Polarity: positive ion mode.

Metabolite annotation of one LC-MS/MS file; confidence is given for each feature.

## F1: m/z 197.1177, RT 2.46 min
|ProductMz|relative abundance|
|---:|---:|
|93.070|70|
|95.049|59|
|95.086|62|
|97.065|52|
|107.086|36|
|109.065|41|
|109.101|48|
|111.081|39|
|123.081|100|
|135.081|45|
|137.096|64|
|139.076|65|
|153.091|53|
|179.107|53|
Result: Ion formula probably C11H17O3+.
Annotated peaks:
179.107: C11H15O2+ loss of H2O
153.091: C9H13O2+ loss of C2H4O
139.076: C8H11O2+ loss of C3H6O
137.096: C9H13O+ loss of C2H4O2
135.081: C9H11O+ loss of C2H6O2
123.081: C8H11O+ loss of C3H6O2
111.081: C7H11O+ loss of C4H6O2
109.101: C8H13+ loss of C3H4O3
109.065: C7H9O+ loss of C4H8O2
107.086: C8H11+ loss of C3H6O3
97.065: C6H9O+
95.086: C7H11+
95.049: C6H7O+
93.070: C7H9+

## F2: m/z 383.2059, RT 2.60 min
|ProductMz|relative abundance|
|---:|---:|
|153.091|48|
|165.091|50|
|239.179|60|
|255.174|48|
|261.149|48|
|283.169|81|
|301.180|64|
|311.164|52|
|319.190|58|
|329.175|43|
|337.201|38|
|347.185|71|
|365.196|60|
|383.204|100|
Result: No confident match or formula.

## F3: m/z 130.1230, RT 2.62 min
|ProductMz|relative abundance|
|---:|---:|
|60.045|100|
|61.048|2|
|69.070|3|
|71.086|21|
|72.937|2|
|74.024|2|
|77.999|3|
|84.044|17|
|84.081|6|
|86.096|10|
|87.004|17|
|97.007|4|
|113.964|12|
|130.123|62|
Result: Likely formula C7H15NO ([M+H]+, ion C7H16NO+).
Annotated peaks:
130.123: precursor
86.096: C5H12N+ loss of C2H4O
84.081: C5H10N+ loss of C2H6O
71.086: C5H11+ loss of C2H5NO
60.045: C2H6NO+ loss of C5H10
Possible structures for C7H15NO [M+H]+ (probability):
11% N-(2-methylbutyl)acetamide, CCC(C)CNC(C)=O
9% N-pentylacetamide, CCCCCNC(C)=O
7% N-(3-Methylbutyl)acetamide, CC(=O)NCCC(C)C
73% something else

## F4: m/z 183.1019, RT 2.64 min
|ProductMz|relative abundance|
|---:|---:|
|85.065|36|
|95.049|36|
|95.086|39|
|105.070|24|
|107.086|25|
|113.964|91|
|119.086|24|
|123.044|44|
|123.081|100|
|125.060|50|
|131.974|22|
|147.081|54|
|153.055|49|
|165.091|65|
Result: Ion formula C10H15O3+; adduct and structure open. May be an in-source fragment.
Annotated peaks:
165.091: C10H13O2+ loss of H2O
153.055: C8H9O3+ loss of C2H6
147.081: C10H11O+ loss of 2 H2O
125.060: C7H9O2+ loss of C3H6O
123.081: C8H11O+ loss of C2H4O2
123.044: C7H7O2+ loss of C3H8O
119.086: C9H11+ loss of CH2O2 + H2O
107.086: C8H11+ loss of C2H4O3
105.070: C8H9+ loss of C2H6O3
95.086: C7H11+ loss of C3H4O3
95.049: C6H7O+ loss of C4H8O2
85.065: C5H9O+ loss of C5H6O2

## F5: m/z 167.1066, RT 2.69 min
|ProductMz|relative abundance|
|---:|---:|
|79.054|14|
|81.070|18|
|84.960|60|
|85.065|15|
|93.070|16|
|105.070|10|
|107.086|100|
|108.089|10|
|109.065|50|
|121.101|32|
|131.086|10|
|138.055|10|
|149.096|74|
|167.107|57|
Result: Ion formula C10H15O2+; adduct and structure open.
Annotated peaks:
167.107: precursor
149.096: C10H13O+ loss of H2O
131.086: C10H11+ loss of 2 H2O
121.101: C9H13+ loss of CH2O2
109.065: C7H9O+ loss of C3H6O
107.086: C8H11+ loss of C2H4O2
105.070: C8H9+ loss of C2H6O2
93.070: C7H9+ loss of C3H6O2
85.065: C5H9O+ loss of C5H6O
81.070: C6H9+ loss of C4H6O2
79.054: C6H7+ loss of C4H8O2

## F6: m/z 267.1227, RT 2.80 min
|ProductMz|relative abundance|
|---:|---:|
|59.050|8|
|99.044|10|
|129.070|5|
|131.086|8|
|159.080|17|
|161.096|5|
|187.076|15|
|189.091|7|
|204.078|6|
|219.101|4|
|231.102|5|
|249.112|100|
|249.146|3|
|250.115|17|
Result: Likely formula C14H18O5 ([M+H]+, ion C14H19O5+).
Annotated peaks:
249.112: C14H17O4+ loss of H2O
231.102: C14H15O3+ loss of 2 H2O
189.091: C12H13O2+ loss of C2H6O3
187.076: C12H11O2+ loss of C2H8O3
161.096: C11H13O+
159.080: C11H11O+
131.086: C10H11+
129.070: C10H9+
99.044: C5H7O2+
59.050: C3H7O+

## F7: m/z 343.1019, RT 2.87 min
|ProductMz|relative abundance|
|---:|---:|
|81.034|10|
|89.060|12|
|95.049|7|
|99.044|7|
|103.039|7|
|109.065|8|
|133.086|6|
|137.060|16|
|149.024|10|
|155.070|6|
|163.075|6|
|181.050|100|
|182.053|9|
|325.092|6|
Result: Ion formula probably C15H19O9+.
Annotated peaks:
325.092: C15H17O8+ loss of H2O
181.050: C9H9O4+
163.075: C10H11O2+
155.070: C8H11O3+
149.024: C8H5O3+
137.060: C8H9O2+
133.086: C6H13O3+
109.065: C7H9O+
103.039: C4H7O3+
99.044: C5H7O2+
95.049: C6H7O+
89.060: C4H9O2+
81.034: C5H5O+
Possible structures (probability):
21% COc1cc(C(=O)OCC2OC(O)C(O)C(O)C2O)cc(OC)c1O as [M+H-H2O]+
4% COc1cc2cc(OC)c1OC1OC(COC2=O)C(O)C(O)C1O as [M+H]+
3% Benzoic acid + 1O, 2MeO, O-Hex, COc1cc(C(=O)OC2OC(CO)C(O)C(O)C2O)cc(OC)c1O as [M+H-H2O]+
72% something else

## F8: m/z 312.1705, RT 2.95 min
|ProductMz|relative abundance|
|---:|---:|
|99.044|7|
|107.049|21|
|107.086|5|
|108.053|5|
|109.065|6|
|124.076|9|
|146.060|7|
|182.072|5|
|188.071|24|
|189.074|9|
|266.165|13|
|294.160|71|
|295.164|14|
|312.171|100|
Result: Ion formula C18H22N3O2+; adduct and structure open.
Annotated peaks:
312.171: precursor
294.160: C18H20N3O+ loss of H2O
266.165: C17H20N3+ loss of CH2O2
188.071: C11H10NO2+
182.072: C11H8N3+
146.060: C9H8NO+
124.076: C7H10NO+
109.065: C7H9O+
107.086: C8H11+
107.049: C7H7O+
99.044: C5H7O2+

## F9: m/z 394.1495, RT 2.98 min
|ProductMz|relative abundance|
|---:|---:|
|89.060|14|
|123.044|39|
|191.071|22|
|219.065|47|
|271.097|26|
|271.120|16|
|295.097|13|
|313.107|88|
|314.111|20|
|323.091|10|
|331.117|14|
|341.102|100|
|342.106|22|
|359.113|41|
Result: Likely formula C19H20O8 ([M+NH4]+, ion C19H24NO8+).
Annotated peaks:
359.113: C19H19O7+ loss of H2O + NH3
341.102: C19H17O6+ loss of 2 H2O + NH3
331.117: C18H19O6+ loss of CH5NO2
323.091: C19H15O5+ loss of H9NO3
313.107: C18H17O5+ loss of CH7NO3
295.097: C18H15O4+ loss of CH9NO4
271.120: C16H17NO3+•
271.097: C16H15O4+
219.065: C12H11O4+
191.071: C11H11O3+
123.044: C7H7O2+
89.060: C4H9O2+

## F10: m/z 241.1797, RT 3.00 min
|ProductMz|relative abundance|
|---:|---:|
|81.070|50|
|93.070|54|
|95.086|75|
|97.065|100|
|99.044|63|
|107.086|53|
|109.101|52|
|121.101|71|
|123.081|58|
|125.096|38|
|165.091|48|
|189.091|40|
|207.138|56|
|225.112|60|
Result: Ion formula C14H25O3+; adduct and structure open.
Annotated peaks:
207.138: C13H19O2+ loss of CH6O
125.096: C8H13O+
123.081: C8H11O+
121.101: C9H13+
109.101: C8H13+
107.086: C8H11+
99.044: C5H7O2+
97.065: C6H9O+
95.086: C7H11+
93.070: C7H9+
81.070: C6H9+

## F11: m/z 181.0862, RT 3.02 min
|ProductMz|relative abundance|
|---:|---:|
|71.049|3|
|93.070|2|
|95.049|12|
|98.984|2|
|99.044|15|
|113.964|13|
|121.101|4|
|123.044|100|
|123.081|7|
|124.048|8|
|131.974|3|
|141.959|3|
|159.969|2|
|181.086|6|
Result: Ion formula C10H13O3+; adduct and structure open.
Annotated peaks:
181.086: precursor
123.081: C8H11O+ loss of C2H2O2
123.044: C7H7O2+ loss of C3H6O
99.044: C5H7O2+ loss of C5H6O
95.049: C6H7O+ loss of C4H6O2

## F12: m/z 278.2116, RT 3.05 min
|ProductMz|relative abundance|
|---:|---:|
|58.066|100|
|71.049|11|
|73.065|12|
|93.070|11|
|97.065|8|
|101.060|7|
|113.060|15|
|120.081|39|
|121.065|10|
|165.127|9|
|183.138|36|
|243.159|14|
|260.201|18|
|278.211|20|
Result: Likely formula C17H27NO2 ([M+H]+, ion C17H28NO2+).
Annotated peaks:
278.211: precursor
260.201: C17H26NO+ loss of H2O
183.138: C11H19O2+ loss of C6H9N
165.127: C11H17O+
121.065: C8H9O+
120.081: C8H10N+
113.060: C6H9O2+
101.060: C5H9O2+
97.065: C6H9O+
93.070: C7H9+
73.065: C4H9O+
71.049: C4H7O+
58.066: C3H8N+
Possible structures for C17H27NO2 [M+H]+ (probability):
21% CC1CCCC2(C)CC3OC(=O)C(CN(C)C)C3C=C12
16% Venlafaxine, COc1ccc(C(CN(C)C)C2(O)CCCCC2)cc1
4% CC1=CC2OC(=O)C(CN(C)C)C2CCC(C)=CCC1
59% something else

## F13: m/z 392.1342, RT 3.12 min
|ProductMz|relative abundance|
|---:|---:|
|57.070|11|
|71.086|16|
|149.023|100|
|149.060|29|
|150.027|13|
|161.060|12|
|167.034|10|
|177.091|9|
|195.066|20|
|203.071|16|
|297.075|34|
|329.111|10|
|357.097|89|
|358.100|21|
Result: Likely formula C19H18O8 ([M+NH4]+, ion C19H22NO8+).
Annotated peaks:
357.097: C19H17O7+ loss of H2O + NH3
297.075: C17H13O5+ loss of C2H9NO3
203.071: C12H11O3+
195.066: C10H11O4+
177.091: C11H13O2+
167.034: C8H7O4+
161.060: C10H9O2+
149.060: C9H9O2+
149.023: C8H5O3+
71.086: C5H11+
57.070: C4H9+

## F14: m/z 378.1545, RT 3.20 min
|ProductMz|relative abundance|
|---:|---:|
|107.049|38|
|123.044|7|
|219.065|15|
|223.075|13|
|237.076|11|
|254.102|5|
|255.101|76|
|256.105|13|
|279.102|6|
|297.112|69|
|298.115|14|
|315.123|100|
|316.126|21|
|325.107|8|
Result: Likely formula C19H20O7 ([M+NH4]+, ion C19H24NO7+).
Annotated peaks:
325.107: C19H17O5+ loss of 2 H2O + NH3
315.123: C18H19O5+ loss of CH5NO2
297.112: C18H17O4+ loss of CH7NO3
279.102: C18H15O3+ loss of CH9NO4
255.101: C16H15O3+
254.102: C12H16NO5+
237.076: C12H13O5+
219.065: C12H11O4+
123.044: C7H7O2+
107.049: C7H7O+

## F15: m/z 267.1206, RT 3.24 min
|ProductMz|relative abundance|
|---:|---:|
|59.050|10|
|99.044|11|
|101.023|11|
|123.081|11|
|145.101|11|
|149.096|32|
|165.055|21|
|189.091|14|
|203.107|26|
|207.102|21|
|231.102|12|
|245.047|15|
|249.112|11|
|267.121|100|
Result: Likely formula C12H20O5 ([M+Na]+, ion C12H20NaO5+). This ion alone may not settle the call.
Annotated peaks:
267.121: precursor
207.102: C12H15O3+ loss of H5NaO2
189.091: C12H13O2+ loss of H7NaO3
165.055: C9H9O3+
149.096: C10H13O+
145.101: C11H13+
123.081: C8H11O+
101.023: C4H5O3+
99.044: C5H7O2+
59.050: C3H7O+

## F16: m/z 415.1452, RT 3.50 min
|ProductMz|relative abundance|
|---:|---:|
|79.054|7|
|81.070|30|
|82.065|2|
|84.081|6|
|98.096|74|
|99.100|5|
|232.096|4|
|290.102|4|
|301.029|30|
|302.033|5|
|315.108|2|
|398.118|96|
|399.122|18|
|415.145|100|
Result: [M+H]+ of flecainide (C17H20F6N2O3); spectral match. O=C(NCC1CCCCN1)c1cc(OCC(F)(F)F)ccc1OCC(F)(F)F. Class: Benzenoids > Benzene and substituted derivatives.
Annotated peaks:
415.145: precursor
398.118: C17H18F6NO3+ loss of NH3
301.029: C11H7F6O3+ (piece *C(=O)c1cc(OCC(F)(F)F)ccc1OCC(F)(F)F)
232.096: C8H14F4NO2+
98.096: C6H12N+ (piece *CC1CCCCN1)
84.081: C5H10N+ tetrahydropyridinium (piperidine type)
82.065: C5H8N+
81.070: C6H9+
79.054: C6H7+

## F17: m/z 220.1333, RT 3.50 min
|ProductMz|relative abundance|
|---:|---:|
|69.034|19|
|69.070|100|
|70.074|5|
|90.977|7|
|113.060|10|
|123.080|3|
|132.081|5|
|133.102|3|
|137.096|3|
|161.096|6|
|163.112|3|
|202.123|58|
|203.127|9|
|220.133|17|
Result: Likely formula C13H17NO2 ([M+H]+, ion C13H18NO2+).
Annotated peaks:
220.133: precursor
202.123: C13H16NO+ loss of H2O
161.096: C11H13O+ loss of C2H5NO
132.081: C9H10N+ loss of C4H8O2
113.060: C6H9O2+
69.070: C5H9+
69.034: C4H5O+

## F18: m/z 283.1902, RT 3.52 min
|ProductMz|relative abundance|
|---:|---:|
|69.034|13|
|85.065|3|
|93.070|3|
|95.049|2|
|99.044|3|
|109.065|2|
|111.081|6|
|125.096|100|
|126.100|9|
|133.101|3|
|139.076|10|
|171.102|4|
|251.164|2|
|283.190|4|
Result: Likely formula C16H26O4 ([M+H]+, ion C16H27O4+).
Annotated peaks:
283.190: precursor
139.076: C8H11O2+
125.096: C8H13O+
111.081: C7H11O+
69.034: C4H5O+

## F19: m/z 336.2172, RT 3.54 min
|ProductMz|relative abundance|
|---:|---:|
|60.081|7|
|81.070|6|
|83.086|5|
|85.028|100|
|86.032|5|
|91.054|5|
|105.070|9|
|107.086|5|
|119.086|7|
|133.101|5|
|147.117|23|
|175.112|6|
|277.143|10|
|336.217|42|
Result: Ion formula C19H30NO4+; adduct and structure open. Class: Fatty Acyls.
Annotated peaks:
336.217: precursor
277.143: C16H21O4+ loss of C3H9N
175.112: C12H15O+
147.117: C11H15+
133.101: C10H13+
119.086: C9H11+
107.086: C8H11+
105.070: C8H9+
91.054: C7H7+
85.028: C4H5O2+
83.086: C6H11+
81.070: C6H9+
60.081: C3H10N+

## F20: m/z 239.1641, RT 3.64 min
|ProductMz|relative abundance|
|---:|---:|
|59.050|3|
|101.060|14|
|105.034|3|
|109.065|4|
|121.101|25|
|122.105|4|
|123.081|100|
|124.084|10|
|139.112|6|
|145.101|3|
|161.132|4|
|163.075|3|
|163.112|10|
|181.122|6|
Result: Ion formula C14H23O3+; adduct and structure open.
Annotated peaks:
181.122: C11H17O2+ loss of C3H6O
163.112: C11H15O+ loss of C3H8O2
139.112: C9H15O+
123.081: C8H11O+
121.101: C9H13+
101.060: C5H9O2+

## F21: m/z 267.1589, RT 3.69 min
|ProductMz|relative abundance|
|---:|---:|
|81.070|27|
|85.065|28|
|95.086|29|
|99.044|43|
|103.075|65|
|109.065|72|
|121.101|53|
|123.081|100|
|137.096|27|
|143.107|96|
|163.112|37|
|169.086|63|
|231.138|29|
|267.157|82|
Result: No annotation.

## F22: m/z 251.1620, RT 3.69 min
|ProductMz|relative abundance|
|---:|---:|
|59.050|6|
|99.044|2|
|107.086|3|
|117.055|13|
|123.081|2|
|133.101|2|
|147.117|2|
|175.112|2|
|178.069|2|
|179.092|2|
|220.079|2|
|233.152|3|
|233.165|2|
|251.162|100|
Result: Likely formula C13H24O3 ([M+Na]+, ion C13H24NaO3+).
Annotated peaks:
251.162: precursor
233.152: C13H22NaO2+ loss of H2O
147.117: C11H15+
133.101: C10H13+
123.081: C8H11O+
117.055: C5H9O3+
107.086: C8H11+
99.044: C5H7O2+
59.050: C3H7O+

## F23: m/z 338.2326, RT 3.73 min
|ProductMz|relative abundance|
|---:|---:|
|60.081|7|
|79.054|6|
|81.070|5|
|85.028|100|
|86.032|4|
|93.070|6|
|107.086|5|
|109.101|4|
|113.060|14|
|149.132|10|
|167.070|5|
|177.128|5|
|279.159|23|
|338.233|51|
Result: Lipid: CAR 12:3 (C19H31NO4, [M+H]+).
Annotated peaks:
338.233: precursor
279.159: C16H23O4+ loss of C3H9N
177.128: C12H17O+
167.070: C9H11O3+
149.132: C11H17+
113.060: C6H9O2+
107.086: C8H11+
93.070: C7H9+
85.028: C4H5O2+
81.070: C6H9+
79.054: C6H7+
60.081: C3H10N+

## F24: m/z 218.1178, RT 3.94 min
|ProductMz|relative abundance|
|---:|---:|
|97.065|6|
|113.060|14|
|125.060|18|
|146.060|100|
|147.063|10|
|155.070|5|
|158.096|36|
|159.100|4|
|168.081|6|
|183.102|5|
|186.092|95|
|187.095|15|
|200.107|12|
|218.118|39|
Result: Likely formula C13H15NO2 ([M+H]+, ion C13H16NO2+).
Annotated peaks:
218.118: precursor
200.107: C13H14NO+ loss of H2O
186.092: C12H12NO+ loss of CH4O
168.081: C12H10N+ loss of CH6O2
158.096: C11H12N+ loss of C2H4O2
146.060: C9H8NO+ loss of C4H8O
125.060: C7H9O2+ loss of C6H7N
113.060: C6H9O2+
97.065: C6H9O+

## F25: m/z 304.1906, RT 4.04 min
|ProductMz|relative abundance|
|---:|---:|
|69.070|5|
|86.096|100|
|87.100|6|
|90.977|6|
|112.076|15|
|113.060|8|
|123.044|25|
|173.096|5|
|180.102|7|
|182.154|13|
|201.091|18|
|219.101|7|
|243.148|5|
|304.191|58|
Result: Ion formula C18H26NO3+; adduct and structure open.
Annotated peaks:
304.191: precursor
219.101: C13H15O3+ loss of C5H11N
201.091: C13H13O2+
182.154: C11H20NO+
180.102: C10H14NO2+
173.096: C12H13O+
123.044: C7H7O2+
113.060: C6H9O2+
112.076: C6H10NO+
86.096: C5H12N+
69.070: C5H9+

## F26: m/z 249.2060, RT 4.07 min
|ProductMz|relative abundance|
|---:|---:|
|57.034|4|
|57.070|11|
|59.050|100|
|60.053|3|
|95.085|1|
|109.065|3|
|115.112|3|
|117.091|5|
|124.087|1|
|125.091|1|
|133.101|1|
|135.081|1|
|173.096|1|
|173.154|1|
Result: Likely formula C13H28O4 ([M+H]+, ion C13H29O4+). Class: Organooxygen compounds.
Annotated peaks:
117.091: C6H13O2+
59.050: C3H7O+
57.070: C4H9+
57.034: C3H5O+
Possible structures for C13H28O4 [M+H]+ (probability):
11% Tri(propylene glycol) butyl ether, CCCCOCC(C)OCC(C)OCC(C)O
4% 2-[2-(2-butoxypropoxy)propoxy]propan-1-ol, CCCCOC(C)COC(C)COC(C)CO
3% 3-[3-(3-butoxypropoxy)propoxy]propan-1-ol, CCCCOCCCOCCCOCCCO
82% something else

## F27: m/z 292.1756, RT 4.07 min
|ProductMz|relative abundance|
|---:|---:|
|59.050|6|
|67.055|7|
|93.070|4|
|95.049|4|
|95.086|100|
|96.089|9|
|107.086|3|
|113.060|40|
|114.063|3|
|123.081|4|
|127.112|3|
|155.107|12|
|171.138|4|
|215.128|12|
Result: Likely formula C13H22O6 ([M+NH4]+, ion C13H26NO6+). Class: Carboxylic acids and derivatives.
Annotated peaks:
215.128: C11H19O4+ loss of C2H7NO2
155.107: C9H15O2+
113.060: C6H9O2+
95.086: C7H11+
93.070: C7H9+
67.055: C5H7+
59.050: C3H7O+
Possible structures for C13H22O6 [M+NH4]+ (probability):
8% CC(=O)OC(C)CC(CC(C)OC(C)=O)OC(C)=O (in silico)
4% 4,5-diacetyloxyheptan-3-yl acetate, CCC(OC(C)=O)C(OC(C)=O)C(CC)OC(C)=O
4% (3,5-diacetyloxy-2,4-dimethylpentyl) acetate, CC(=O)OCC(C)C(OC(C)=O)C(C)COC(C)=O
84% something else

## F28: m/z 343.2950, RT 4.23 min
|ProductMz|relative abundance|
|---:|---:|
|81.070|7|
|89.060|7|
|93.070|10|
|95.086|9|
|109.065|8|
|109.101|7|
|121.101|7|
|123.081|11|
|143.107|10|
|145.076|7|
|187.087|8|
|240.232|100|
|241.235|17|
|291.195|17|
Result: Ion formula C19H39N2O3+; adduct and structure open.
Annotated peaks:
240.232: C15H30NO+
143.107: C8H15O2+
123.081: C8H11O+
121.101: C9H13+
109.101: C8H13+
109.065: C7H9O+
95.086: C7H11+
93.070: C7H9+
81.070: C6H9+

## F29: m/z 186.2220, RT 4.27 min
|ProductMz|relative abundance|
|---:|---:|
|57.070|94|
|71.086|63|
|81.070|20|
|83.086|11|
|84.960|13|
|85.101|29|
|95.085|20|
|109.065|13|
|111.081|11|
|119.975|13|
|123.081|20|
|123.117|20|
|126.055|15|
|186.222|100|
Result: Ion formula C12H28N+; adduct and structure open. Class: Organonitrogen compounds.
Annotated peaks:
186.222: precursor
85.101: C6H13+
83.086: C6H11+
71.086: C5H11+
57.070: C4H9+

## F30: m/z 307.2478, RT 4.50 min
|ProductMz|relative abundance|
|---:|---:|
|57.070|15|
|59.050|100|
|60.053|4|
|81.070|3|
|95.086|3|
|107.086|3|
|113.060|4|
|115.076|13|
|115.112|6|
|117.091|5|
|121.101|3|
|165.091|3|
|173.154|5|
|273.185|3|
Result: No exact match. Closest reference: Tripropylene glycol butyl ether, CCCCOC(CC)OC(C)COC(O)CC ([M+H]+ 249.2060), shifted by +58.0419 (+C3H6O). Likely C16H34O5, observed as [M+H]+. Treat the relationship as a lead only.
Annotated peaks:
173.154: C10H21O2+
117.091: C6H13O2+
115.112: C7H15O+
115.076: C6H11O2+
59.050: C3H7O+
57.070: C4H9+

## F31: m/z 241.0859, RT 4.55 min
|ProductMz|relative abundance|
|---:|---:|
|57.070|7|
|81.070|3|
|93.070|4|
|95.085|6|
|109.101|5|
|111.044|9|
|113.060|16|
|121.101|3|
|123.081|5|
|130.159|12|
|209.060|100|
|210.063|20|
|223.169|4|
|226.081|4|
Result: Likely formula C15H12O3 ([M+H]+, ion C15H13O3+).
Annotated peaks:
209.060: C14H9O2+ loss of CH4O
111.044: C6H7O2+
93.070: C7H9+

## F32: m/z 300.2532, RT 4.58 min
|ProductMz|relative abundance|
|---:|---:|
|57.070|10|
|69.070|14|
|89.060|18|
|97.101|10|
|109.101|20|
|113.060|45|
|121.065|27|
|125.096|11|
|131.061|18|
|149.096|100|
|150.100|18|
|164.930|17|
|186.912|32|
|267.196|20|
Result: Likely formula C17H30O3 ([M+NH4]+, ion C17H34NO3+).
Annotated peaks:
149.096: C10H13O+
125.096: C8H13O+
121.065: C8H9O+
113.060: C6H9O2+
109.101: C8H13+
97.101: C7H13+
69.070: C5H9+
57.070: C4H9+

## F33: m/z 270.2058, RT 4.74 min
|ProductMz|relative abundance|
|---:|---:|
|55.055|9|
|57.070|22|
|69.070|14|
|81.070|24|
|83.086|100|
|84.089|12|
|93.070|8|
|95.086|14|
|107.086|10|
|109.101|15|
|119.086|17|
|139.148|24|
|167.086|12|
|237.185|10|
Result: Likely formula C15H24O3 ([M+NH4]+, ion C15H28NO3+).
Annotated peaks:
139.148: C10H19+
119.086: C9H11+
109.101: C8H13+
107.086: C8H11+
95.086: C7H11+
93.070: C7H9+
83.086: C6H11+
81.070: C6H9+
69.070: C5H9+
57.070: C4H9+
55.055: C4H7+
